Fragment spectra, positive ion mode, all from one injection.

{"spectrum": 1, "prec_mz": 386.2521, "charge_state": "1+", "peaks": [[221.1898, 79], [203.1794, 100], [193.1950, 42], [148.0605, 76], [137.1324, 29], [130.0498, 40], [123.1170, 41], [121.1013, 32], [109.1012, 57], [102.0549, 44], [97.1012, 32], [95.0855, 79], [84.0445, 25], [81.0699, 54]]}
The ion is C20H36NO6+. Likely class: Carboxylic acids and derivatives. tR 6.1 min.
Fragment ions: m/z 221.1898 C15H25O+; m/z 203.1794 C15H23+; m/z 193.1950 C14H25+; m/z 148.0605 C5H10NO4+; m/z 137.1324 C10H17+; m/z 130.0498 C5H8NO3+; m/z 123.1170 C9H15+; m/z 121.1013 C9H13+; m/z 109.1012 C8H13+; m/z 102.0549 C4H8NO2+; m/z 97.1012 C7H13+; m/z 95.0855 C7H11+; m/z 84.0445 C4H6NO+; m/z 81.0699 C6H9+

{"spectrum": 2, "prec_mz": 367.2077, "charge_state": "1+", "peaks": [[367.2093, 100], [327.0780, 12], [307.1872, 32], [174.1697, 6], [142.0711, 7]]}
The ion is C18H32NaO6+. tR 6.1 min.
Structure candidates for C18H32O6 [M+Na]+, most likely first: CCCCCC(O)C1CC(OC(C)=O)C(CCCC(=O)OCC)O1: 6%; CCCCCC(O)C1CC(OC(C)=O)C(CCC(CC)C(=O)O)O1: 3%; none of these: 91%
Fragment ions: m/z 367.2093 precursor; m/z 307.1872 C16H28NaO4+ (C2H4O2 lost)

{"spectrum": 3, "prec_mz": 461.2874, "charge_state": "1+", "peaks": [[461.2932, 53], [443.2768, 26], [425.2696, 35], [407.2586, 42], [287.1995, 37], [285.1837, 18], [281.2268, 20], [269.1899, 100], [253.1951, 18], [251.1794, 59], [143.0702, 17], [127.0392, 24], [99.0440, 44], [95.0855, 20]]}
No annotation. tR 5.2 min.

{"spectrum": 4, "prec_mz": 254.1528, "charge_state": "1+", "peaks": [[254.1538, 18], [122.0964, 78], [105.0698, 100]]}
Ion C17H20NO+, likely [M+H]+ of C17H19NO; structure open. Likely class: Fatty Acyls. tR 5.8 min.
Fragment ions: m/z 254.1538 precursor; m/z 122.0964 C8H12N+; m/z 105.0698 C8H9+

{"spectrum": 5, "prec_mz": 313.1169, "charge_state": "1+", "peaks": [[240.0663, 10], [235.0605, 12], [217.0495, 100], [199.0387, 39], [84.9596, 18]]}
No confident match or formula. tR 5.5 min.

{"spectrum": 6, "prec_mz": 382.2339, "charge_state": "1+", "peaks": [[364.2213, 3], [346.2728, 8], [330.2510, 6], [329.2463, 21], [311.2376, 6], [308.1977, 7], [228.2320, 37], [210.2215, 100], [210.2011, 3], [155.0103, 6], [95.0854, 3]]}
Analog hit: LPE O-16:1 | [M+H]+ | delta -56.0626 | -C4H8. Formula C17H36NO6P, [M+H]+. Reads as C4H8 fewer (shorter chain). Treat the relationship as a lead only. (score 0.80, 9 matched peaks). tR 5.7 min.
Fragment ions: m/z 308.1977 C14H31NO4P+ (C3H6O2 lost); m/z 228.2320 C14H30NO+; m/z 210.2215 C14H28N+; m/z 155.0103 C3H8O5P+; m/z 95.0854 C7H11+

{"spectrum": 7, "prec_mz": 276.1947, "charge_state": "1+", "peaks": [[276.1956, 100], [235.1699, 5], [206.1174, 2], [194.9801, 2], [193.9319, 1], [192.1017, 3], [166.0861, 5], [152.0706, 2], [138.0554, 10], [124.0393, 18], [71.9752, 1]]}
Ion C17H26NO2+, likely [M+H]+ of C17H25NO2; structure open. tR 6.9 min.
Structure candidates for C17H25NO2 [M+H]+, most likely first: CCC1Oc2cc[nH]c(=O)c2C2C(C)CC(C)CC12C: 20%; CC1CC(C)C2c3c(ccn(O)c3=O)CC(C)C2(C)C1: 9%; none of these: 71%
Fragment ions: m/z 276.1956 precursor; m/z 235.1699 C15H23O2+ (C2H3N lost); m/z 206.1174 C12H16NO2+ (C5H10 lost); m/z 192.1017 C11H14NO2+ (C6H12 lost); m/z 166.0861 C9H12NO2+; m/z 152.0706 C8H10NO2+; m/z 138.0554 C7H8NO2+; m/z 124.0393 C6H6NO2+

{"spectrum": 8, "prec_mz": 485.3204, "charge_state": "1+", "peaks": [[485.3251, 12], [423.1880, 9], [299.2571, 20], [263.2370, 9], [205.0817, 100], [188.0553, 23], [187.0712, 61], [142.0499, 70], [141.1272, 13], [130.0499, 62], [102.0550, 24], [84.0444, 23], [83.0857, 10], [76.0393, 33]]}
Ion C25H45N2O7+, likely [M+H]+ of C25H44N2O7; structure open. Likely class: Carboxylic acids and derivatives. tR 6.5 min.
Fragment ions: m/z 485.3251 precursor; m/z 299.2571 C18H35O3+; m/z 263.2370 C18H31O+; m/z 205.0817 C7H13N2O5+; m/z 188.0553 C7H10NO5+; m/z 187.0712 C7H11N2O4+; m/z 142.0499 C6H8NO3+; m/z 141.1272 C9H17O+; m/z 130.0499 C5H8NO3+; m/z 102.0550 C4H8NO2+; m/z 84.0444 C4H6NO+; m/z 83.0857 C6H11+; m/z 76.0393 C2H6NO2+

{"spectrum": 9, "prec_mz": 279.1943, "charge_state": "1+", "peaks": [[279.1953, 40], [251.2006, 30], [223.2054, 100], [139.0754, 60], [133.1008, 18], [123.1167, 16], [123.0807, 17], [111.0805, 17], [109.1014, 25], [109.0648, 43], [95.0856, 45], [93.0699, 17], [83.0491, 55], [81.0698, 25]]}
The ion is C17H27O3+. tR 5.9 min.
Fragment ions: m/z 279.1953 precursor; m/z 251.2006 C16H27O2+ (CO lost); m/z 223.2054 C15H27O+ (C2O2 lost); m/z 139.0754 C8H11O2+; m/z 133.1008 C10H13+; m/z 123.1167 C9H15+; m/z 123.0807 C8H11O+; m/z 111.0805 C7H11O+; m/z 109.1014 C8H13+; m/z 109.0648 C7H9O+; m/z 95.0856 C7H11+; m/z 93.0699 C7H9+; m/z 83.0491 C5H7O+; m/z 81.0698 C6H9+

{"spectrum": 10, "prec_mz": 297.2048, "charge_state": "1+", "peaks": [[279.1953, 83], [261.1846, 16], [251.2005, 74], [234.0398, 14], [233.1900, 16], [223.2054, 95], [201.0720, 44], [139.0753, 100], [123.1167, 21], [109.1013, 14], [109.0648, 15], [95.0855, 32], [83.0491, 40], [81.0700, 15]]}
The ion is C17H29O4+. tR 5.9 min.
Fragment ions: m/z 279.1953 C17H27O3+ (H2O lost); m/z 261.1846 C17H25O2+ (2 H2O lost); m/z 251.2005 C16H27O2+ (CH2O2 lost); m/z 233.1900 C16H25O+ (CH2O2 + H2O lost); m/z 223.2054 C15H27O+ (C2H2O3 lost); m/z 139.0753 C8H11O2+; m/z 123.1167 C9H15+; m/z 109.1013 C8H13+; m/z 109.0648 C7H9O+; m/z 95.0855 C7H11+; m/z 83.0491 C5H7O+; m/z 81.0700 C6H9+

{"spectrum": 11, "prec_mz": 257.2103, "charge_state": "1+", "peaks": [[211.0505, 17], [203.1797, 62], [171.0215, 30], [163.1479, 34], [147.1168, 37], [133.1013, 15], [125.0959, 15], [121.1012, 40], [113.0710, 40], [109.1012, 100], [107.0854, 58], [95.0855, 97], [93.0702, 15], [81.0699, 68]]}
The ion is C15H29O3+. tR 6.5 min.
Fragment ions: m/z 203.1797 C15H23+ (3 H2O lost); m/z 163.1479 C12H19+ (C3H10O3 lost); m/z 133.1013 C10H13+; m/z 125.0959 C8H13O+; m/z 121.1012 C9H13+; m/z 109.1012 C8H13+; m/z 107.0854 C8H11+; m/z 95.0855 C7H11+; m/z 93.0702 C7H9+; m/z 81.0699 C6H9+

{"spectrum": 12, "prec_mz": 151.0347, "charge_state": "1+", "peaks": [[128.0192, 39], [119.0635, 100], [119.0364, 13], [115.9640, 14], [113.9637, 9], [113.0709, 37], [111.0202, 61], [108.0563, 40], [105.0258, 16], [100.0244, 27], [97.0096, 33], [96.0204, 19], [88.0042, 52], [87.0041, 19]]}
Unassigned. tR 6.9 min.

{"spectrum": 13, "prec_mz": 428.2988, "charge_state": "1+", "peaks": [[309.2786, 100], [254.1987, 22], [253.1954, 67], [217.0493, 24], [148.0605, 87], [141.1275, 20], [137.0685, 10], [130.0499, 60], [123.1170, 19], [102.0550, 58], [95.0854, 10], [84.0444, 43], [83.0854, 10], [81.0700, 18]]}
Ion C23H42NO6+, likely [M+H]+ of C23H41NO6; structure open. Likely class: Carboxylic acids and derivatives. tR 6.8 min.
Fragment ions: m/z 309.2786 C20H37O2+; m/z 148.0605 C5H10NO4+; m/z 141.1275 C9H17O+; m/z 130.0499 C5H8NO3+; m/z 123.1170 C9H15+; m/z 102.0550 C4H8NO2+; m/z 95.0854 C7H11+; m/z 84.0444 C4H6NO+; m/z 83.0854 C6H11+; m/z 81.0700 C6H9+

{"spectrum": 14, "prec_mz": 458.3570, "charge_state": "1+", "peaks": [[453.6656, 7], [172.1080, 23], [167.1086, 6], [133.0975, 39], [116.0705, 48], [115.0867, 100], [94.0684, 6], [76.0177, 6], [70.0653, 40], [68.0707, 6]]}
Ion C24H48N3O5+, likely [M+H]+ of C24H47N3O5; structure open. tR 5.9 min.
Structure candidates for C24H47N3O5 [M+H]+, most likely first: CCCCCCCCCCCCCCC(O)CC(=O)NCC(=O)NC(CCCN)C(=O)O (in silico): 21%; none of these: 79%
Fragment ions: m/z 172.1080 C7H14N3O2+; m/z 133.0975 C5H13N2O2+; m/z 116.0705 C5H10NO2+; m/z 115.0867 C5H11N2O+; m/z 70.0653 C4H8N+

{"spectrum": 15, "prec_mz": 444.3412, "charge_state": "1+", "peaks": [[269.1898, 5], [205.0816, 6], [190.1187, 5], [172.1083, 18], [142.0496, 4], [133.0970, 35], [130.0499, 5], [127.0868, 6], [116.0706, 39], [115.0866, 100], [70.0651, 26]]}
Ion C23H46N3O5+, likely [M+H]+ of C23H45N3O5; structure open. tR 5.7 min.
Structure candidates for C23H45N3O5 [M+H]+, most likely first: CCCCCCCCCCCCCC(O)CC(=O)NCC(=O)NC(CCCN)C(=O)O (in silico): 21%; none of these: 79%
Fragment ions: m/z 205.0816 C7H13N2O5+; m/z 190.1187 C7H16N3O3+; m/z 172.1083 C7H14N3O2+; m/z 142.0496 C6H8NO3+; m/z 133.0970 C5H13N2O2+; m/z 130.0499 C5H8NO3+; m/z 127.0868 C6H11N2O+; m/z 116.0706 C5H10NO2+; m/z 115.0866 C5H11N2O+; m/z 70.0651 C4H8N+

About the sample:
Organism: Ceratotherium simum
Acquired on: Q Exactive
Method: LC-MS/MS, Q Exactive, DDA
Extract: 50% methanol
Material: feces
Dataset: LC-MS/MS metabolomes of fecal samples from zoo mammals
Tags: Feces
MassIVE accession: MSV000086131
